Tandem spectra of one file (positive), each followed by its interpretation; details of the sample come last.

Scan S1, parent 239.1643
peaks = {123.0806: (100, "C8H11O+ loss of C6H12O2"), 239.1644: (35, "C14H23O3+ precursor"), 121.1013: (26, "C9H13+ loss of C5H10O3"), 163.0755: 24, 105.0336: (22, "C7H5O+ loss of C7H18O2"), 207.1383: (18, "C13H19O2+ loss of CH4O"), 161.1327: (17, "C12H17+ loss of C2H6O3"), 189.1276: (15, "C13H17O+ loss of CH6O2"), 221.1538: (14, "C14H21O2+ loss of H2O"), 163.1118: (11, "C11H15O+ loss of C3H8O2")}
Result: Ion formula C14H23O3+; adduct and structure open. Observed at 7.2 min.

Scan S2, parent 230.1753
peaks = {195.1382: (100, "C12H19O2+ loss of H2O + NH3"), 213.1487: (40, "C12H21O3+ loss of NH3"), 121.1013: (29, "C9H13+ loss of C3H11NO3"), 177.1276: (27, "C12H17O+ loss of 2 H2O + NH3"), 119.0857: (14, "C9H11+ loss of C3H13NO3"), 149.1326: (10, "C11H17+ loss of CH7NO3"), 184.1416: 8, 159.1170: (8, "C12H15+ loss of H9NO3"), 111.0806: (7, "C7H11O+ loss of C5H13NO2"), 123.0806: (6, "C8H11O+ loss of C4H13NO2")}
Result: Ion C12H24NO3+, likely [M+NH4]+ of C12H20O3; structure open. Observed at 7.3 min.

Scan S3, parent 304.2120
peaks = {223.1696: (100, "C14H23O2+ loss of CH7NO3"), 187.1484: (66, "C14H19+ loss of CH11NO5"), 205.1590: (63, "C14H21O+ loss of CH9NO4"), 251.1646: (46, "C15H23O3+ loss of 2 H2O + NH3"), 233.1539: (36, "C15H21O2+ loss of H9NO3"), 139.0756: (26, "C8H11O2+ loss of C7H19NO3"), 95.0856: (26, "C7H11+"), 269.1750: (22, "C15H25O4+ loss of H2O + NH3"), 81.0701: (18, "C6H9+"), 121.1013: (15, "C9H13+ loss of C6H17NO5")}
Result: Ion formula C15H30NO5+; adduct and structure open. Observed at 7.2 min.

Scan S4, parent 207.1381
peaks = {207.1383: (100, "C13H19O2+ precursor"), 161.1327: (63, "C12H17+ loss of CH2O2"), 149.1327: (43, "C11H17+ loss of C2H2O2"), 189.1274: (41, "C13H17O+ loss of H2O"), 119.0857: (34, "C9H11+ loss of C4H8O2"), 147.1170: (25, "C11H15+ loss of C2H4O2"), 123.0804: (24, "C8H11O+ loss of C5H8O"), 133.1015: (19, "C10H13+ loss of C3H6O2"), 105.0700: (18, "C8H9+ loss of C5H10O2"), 107.0857: (14, "C8H11+ loss of C5H8O2")}
Result: Ion formula C13H19O2+; adduct and structure open. Co-elutes with S1, which gives this ion as a fragment: possibly formed in the source. Observed at 7.2 min.

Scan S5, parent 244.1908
peaks = {226.1804: (100, "C13H24NO2+ loss of H2O"), 180.1748: (25, "C12H22N+ loss of CH2O2 + H2O"), 163.1483: (12, "C12H19+ loss of CH7NO3"), 208.1698: (12, "C13H22NO+ loss of 2 H2O"), 81.0702: (6, "C6H9+ loss of C7H17NO3"), 83.0858: (5, "C6H11+ loss of C7H15NO3"), 95.0857: (5, "C7H11+ loss of C6H15NO3"), 181.1590: (5, "C12H21O+ loss of CH5NO2"), 107.0857: (4, "C8H11+ loss of C5H15NO3"), 121.1013: (4, "C9H13+ loss of C4H13NO3")}
Result: Ion C13H26NO3+, likely [M+H]+ of C13H25NO3; structure open. Observed at 7.4 min.
Chance of each structure for C13H25NO3 [M+H]+: 0.21 13-amino-13-oxotridecanoic acid, NC(=O)CCCCCCCCCCCC(=O)O (in silico); 0.79 something else

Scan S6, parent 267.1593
peaks = {249.1486: (100, "C15H21O3+ loss of H2O"), 207.1381: (47, "C13H19O2+ loss of C2H4O2"), 267.1584: (34, "C15H23O4+ precursor"), 174.1572: 21, 165.0912: (16, "C10H13O2+ loss of C5H10O2"), 250.2094: 16, 249.1856: 16, 116.1151: 12, 231.1741: 10, 115.1121: (9, "C7H15O+ loss of C8H8O3")}
Result: Ion formula C15H23O4+; adduct and structure open. Likely class: Prenol lipids. Observed at 8.0 min.

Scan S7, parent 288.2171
peaks = {189.1640: (100, "C14H21+ loss of CH9NO4"), 253.1800: (57, "C15H25O3+ loss of H2O + NH3"), 109.1013: (45, "C8H13+ loss of C7H17NO4"), 149.1327: (33, "C11H17+ loss of C4H13NO4"), 207.1746: (32, "C14H23O+ loss of CH7NO3"), 235.1695: (31, "C15H23O2+ loss of 2 H2O + NH3"), 95.0856: (29, "C7H11+ loss of C8H19NO4"), 111.0806: (27, "C7H11O+ loss of C8H19NO3"), 217.1590: (19, "C15H21O+ loss of H9NO3"), 107.0857: (15, "C8H11+ loss of C7H19NO4")}
Result: Ion C15H30NO4+, likely [M+NH4]+ of C15H26O4; structure open. Observed at 7.7 min.

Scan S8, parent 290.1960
peaks = {255.1594: (100, "C14H23O4+ loss of H2O + NH3"), 237.1488: (54, "C14H21O3+ loss of 2 H2O + NH3"), 111.0442: (20, "C6H7O2+ loss of C8H21NO3"), 181.1589: (17, "C12H21O+ loss of C2H7NO4"), 209.1540: (16, "C13H21O2+ loss of CH7NO3"), 227.1838: 14, 219.1384: (7, "C14H19O2+ loss of H9NO3"), 173.1326: (6, "C13H17+ loss of CH11NO5"), 95.0856: (5, "C7H11+ loss of C7H17NO5"), 201.1275: (5, "C14H17O+ loss of H11NO4")}
Result: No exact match. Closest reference: 4-Oxododecanedioic acid, O=C(O)CCCCCCCC(=O)CCC(=O)O ([M+NH4]+ 262.1649), shifted by +28.0313 (+C2H4). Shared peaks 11, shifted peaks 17. Formula C14H24O5, [M+NH4]+. Treat the relationship as a lead only. Observed at 7.4 min.

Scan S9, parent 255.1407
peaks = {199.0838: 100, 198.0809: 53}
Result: No annotation. Observed at 7.6 min.

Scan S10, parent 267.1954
peaks = {249.1852: (100, "C16H25O2+ loss of H2O"), 213.1640: (94, "C16H21+ loss of 3 H2O"), 231.1747: (45, "C16H23O+ loss of 2 H2O"), 226.1804: 30, 175.1118: 17, 133.1014: (15, "C10H13+ loss of C6H14O3"), 171.1171: (13, "C13H15+ loss of C3H12O3"), 157.1015: 12, 173.1327: (12, "C13H17+ loss of C3H10O3"), 137.0600: (11, "C8H9O2+ loss of C8H18O")}
Result: Ion C16H27O3+, likely [M+H]+ of C16H26O3; structure open. Observed at 7.4 min.

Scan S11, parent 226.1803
peaks = {226.1804: (100, "C13H24NO2+ precursor"), 180.1748: (71, "C12H22N+ loss of CH2O2"), 163.1483: (32, "C12H19+ loss of CH5NO2"), 81.0701: (24, "C6H9+ loss of C7H15NO2"), 208.1698: (21, "C13H22NO+ loss of H2O"), 95.0856: (20, "C7H11+ loss of C6H13NO2"), 83.0857: (20, "C6H11+ loss of C7H13NO2"), 107.0856: (18, "C8H11+ loss of C5H13NO2"), 121.1013: (16, "C9H13+ loss of C4H11NO2"), 97.1013: (13, "C7H13+ loss of C6H11NO2")}
Result: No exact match. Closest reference: Brassylic acid, O=C(O)CCCCCCCCCCCC(=O)O ([M+H-H2O]+ 227.1642), shifted by -0.9840 (+HN -O). 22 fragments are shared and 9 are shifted. Ion formula C13H24NO2+. Suggests O replaced by NH (such as acid to amide). The scaffold is a hypothesis. Observed at 7.3 min.

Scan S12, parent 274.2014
peaks = {239.1645: (100, "C14H23O3+ loss of H2O + NH3"), 211.1695: (42, "C13H23O2+ loss of CH5NO2"), 175.1483: (10, "C13H19+ loss of CH9NO4"), 121.1013: (7, "C9H13+ loss of C5H15NO4"), 221.1539: (5, "C14H21O2+ loss of 2 H2O + NH3"), 135.1169: (4, "C10H15+ loss of C4H13NO4")}
Result: Ion formula C14H28NO4+; adduct and structure open. Observed at 7.7 min.

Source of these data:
Source given for the study: environmental samples
Acquired on: Q Exactive
Study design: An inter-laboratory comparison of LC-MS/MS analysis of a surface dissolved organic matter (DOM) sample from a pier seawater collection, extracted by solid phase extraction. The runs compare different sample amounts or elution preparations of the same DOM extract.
Extract: solid phase extraction (PPL)
Setting: pier surface seawater
Material: surface seawater dissolved organic matter
Title: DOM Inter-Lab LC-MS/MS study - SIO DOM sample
